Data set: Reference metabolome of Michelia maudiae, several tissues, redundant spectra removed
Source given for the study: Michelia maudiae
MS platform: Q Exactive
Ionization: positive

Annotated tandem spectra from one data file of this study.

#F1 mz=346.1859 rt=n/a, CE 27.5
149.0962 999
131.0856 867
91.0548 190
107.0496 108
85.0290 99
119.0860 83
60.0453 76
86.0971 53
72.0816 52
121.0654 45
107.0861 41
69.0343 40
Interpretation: Composition C16H28NO7+; not identified further.
Fragment ions: 69.0343 C4H5O+ | 85.0290 C4H5O2+ | 91.0548 C7H7+ | 107.0496 C7H7O+ | 107.0861 C8H11+ | 119.0860 C9H11+ | 121.0654 C8H9O+ | 131.0856 C10H11+ | 149.0962 C10H13O+

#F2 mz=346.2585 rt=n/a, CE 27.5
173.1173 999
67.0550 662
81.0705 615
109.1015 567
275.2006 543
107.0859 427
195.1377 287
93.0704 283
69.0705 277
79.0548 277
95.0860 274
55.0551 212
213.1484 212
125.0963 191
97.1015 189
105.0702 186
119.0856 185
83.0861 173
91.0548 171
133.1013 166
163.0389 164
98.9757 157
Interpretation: Ion C18H36NO5+, likely [M+NH4]+ of C18H32O5; structure open. Class: Fatty Acyls.
Fragment ions: 55.0551 C4H7+ | 67.0550 C5H7+ | 69.0705 C5H9+ | 79.0548 C6H7+ | 81.0705 C6H9+ | 83.0861 C6H11+ | 91.0548 C7H7+ | 93.0704 C7H9+ | 95.0860 C7H11+ | 97.1015 C7H13+ | 105.0702 C8H9+ | 107.0859 C8H11+ | 109.1015 C8H13+ | 119.0856 C9H11+ | 125.0963 C8H13O+ | 133.1013 C10H13+ | 173.1173 C9H17O3+ | 213.1484 C12H21O3+ | 275.2006 C18H27O2+ (loss of H9NO3)

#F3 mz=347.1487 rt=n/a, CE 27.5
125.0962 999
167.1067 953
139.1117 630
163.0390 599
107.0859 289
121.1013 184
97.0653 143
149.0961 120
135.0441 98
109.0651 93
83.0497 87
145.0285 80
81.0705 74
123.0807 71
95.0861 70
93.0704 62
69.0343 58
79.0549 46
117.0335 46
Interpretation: Composition C19H23O6+; not identified further.
Fragment ions: 69.0343 C4H5O+ | 79.0549 C6H7+ | 81.0705 C6H9+ | 83.0497 C5H7O+ | 93.0704 C7H9+ | 95.0861 C7H11+ | 97.0653 C6H9O+ | 107.0859 C8H11+ | 109.0651 C7H9O+ | 117.0335 C8H5O+ | 121.1013 C9H13+ | 123.0807 C8H11O+ | 125.0962 C8H13O+ | 135.0441 C8H7O2+ | 139.1117 C9H15O+ | 145.0285 C9H5O2+ | 149.0961 C10H13O+ | 163.0390 C9H7O3+ | 167.1067 C10H15O2+

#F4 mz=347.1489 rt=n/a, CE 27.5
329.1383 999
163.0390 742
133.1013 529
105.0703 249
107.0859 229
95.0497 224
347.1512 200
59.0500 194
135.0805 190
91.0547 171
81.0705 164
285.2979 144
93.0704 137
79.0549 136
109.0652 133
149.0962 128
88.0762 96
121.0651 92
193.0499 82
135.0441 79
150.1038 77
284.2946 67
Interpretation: Composition C19H23O6+; not identified further.
Fragment ions: 59.0500 C3H7O+ | 79.0549 C6H7+ | 81.0705 C6H9+ | 91.0547 C7H7+ | 93.0704 C7H9+ | 95.0497 C6H7O+ | 105.0703 C8H9+ | 107.0859 C8H11+ | 109.0652 C7H9O+ | 121.0651 C8H9O+ | 133.1013 C10H13+ | 135.0441 C8H7O2+ | 135.0805 C9H11O+ | 149.0962 C10H13O+ | 163.0390 C9H7O3+ | 193.0499 C10H9O4+ | 329.1383 C19H21O5+ (loss of H2O) | 347.1512 precursor

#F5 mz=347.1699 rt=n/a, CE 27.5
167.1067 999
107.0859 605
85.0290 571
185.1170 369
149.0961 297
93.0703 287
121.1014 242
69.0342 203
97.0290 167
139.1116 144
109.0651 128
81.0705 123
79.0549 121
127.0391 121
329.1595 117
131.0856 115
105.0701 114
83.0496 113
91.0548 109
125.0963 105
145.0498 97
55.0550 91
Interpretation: Ion C16H27O8+, likely [M+H]+ of C16H26O8; structure open.
Fragment ions: 55.0550 C4H7+ | 69.0342 C4H5O+ | 79.0549 C6H7+ | 81.0705 C6H9+ | 83.0496 C5H7O+ | 85.0290 C4H5O2+ | 91.0548 C7H7+ | 93.0703 C7H9+ | 97.0290 C5H5O2+ | 105.0701 C8H9+ | 107.0859 C8H11+ | 109.0651 C7H9O+ | 121.1014 C9H13+ | 125.0963 C8H13O+ | 127.0391 C6H7O3+ | 131.0856 C10H11+ | 139.1116 C9H15O+ | 145.0498 C6H9O4+ | 149.0961 C10H13O+ | 167.1067 C10H15O2+ | 185.1170 C10H17O3+ | 329.1595 C16H25O7+ (loss of H2O)

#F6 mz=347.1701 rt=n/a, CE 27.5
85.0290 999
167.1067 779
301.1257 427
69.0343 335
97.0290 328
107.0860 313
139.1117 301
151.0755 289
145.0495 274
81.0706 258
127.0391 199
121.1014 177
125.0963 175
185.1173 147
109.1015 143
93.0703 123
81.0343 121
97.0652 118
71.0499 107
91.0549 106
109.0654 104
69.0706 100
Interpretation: Ion C16H27O8+, likely [M+H]+ of C16H26O8; structure open.
Fragment ions: 69.0343 C4H5O+ | 69.0706 C5H9+ | 71.0499 C4H7O+ | 81.0343 C5H5O+ | 81.0706 C6H9+ | 85.0290 C4H5O2+ | 91.0549 C7H7+ | 93.0703 C7H9+ | 97.0290 C5H5O2+ | 97.0652 C6H9O+ | 107.0860 C8H11+ | 109.0654 C7H9O+ | 109.1015 C8H13+ | 121.1014 C9H13+ | 125.0963 C8H13O+ | 127.0391 C6H7O3+ | 139.1117 C9H15O+ | 145.0495 C6H9O4+ | 151.0755 C9H11O2+ | 167.1067 C10H15O2+ | 185.1173 C10H17O3+

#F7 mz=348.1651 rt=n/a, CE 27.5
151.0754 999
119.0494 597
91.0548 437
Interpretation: Ion C15H26NO8+, likely [M+NH4]+ of C15H22O8; structure open.
Fragment ions: 91.0548 C7H7+ | 119.0494 C8H7O+ | 151.0754 C9H11O2+

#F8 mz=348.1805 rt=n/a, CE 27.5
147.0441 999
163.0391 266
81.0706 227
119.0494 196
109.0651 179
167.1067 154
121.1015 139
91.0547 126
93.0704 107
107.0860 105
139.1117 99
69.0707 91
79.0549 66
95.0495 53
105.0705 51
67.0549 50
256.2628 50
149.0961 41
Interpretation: Ion C19H26NO5+, likely [M+NH4]+ of C19H22O5; structure open.
Fragment ions: 67.0549 C5H7+ | 69.0707 C5H9+ | 79.0549 C6H7+ | 81.0706 C6H9+ | 91.0547 C7H7+ | 93.0704 C7H9+ | 95.0495 C6H7O+ | 105.0705 C8H9+ | 107.0860 C8H11+ | 109.0651 C7H9O+ | 119.0494 C8H7O+ | 121.1015 C9H13+ | 139.1117 C9H15O+ | 147.0441 C9H7O2+ | 149.0961 C10H13O+ | 163.0391 C9H7O3+ | 167.1067 C10H15O2+
Ranked candidates for C19H22O5 [M+NH4]+: CC1(O)COC2C=C(COC(=O)C=Cc3ccc(O)cc3)CCC21 0.07 | CC1CCC2C(C)C(OC(=O)C=Cc3ccc(O)cc3)OC(=O)C12 (in silico) 0.06 | not listed 0.87
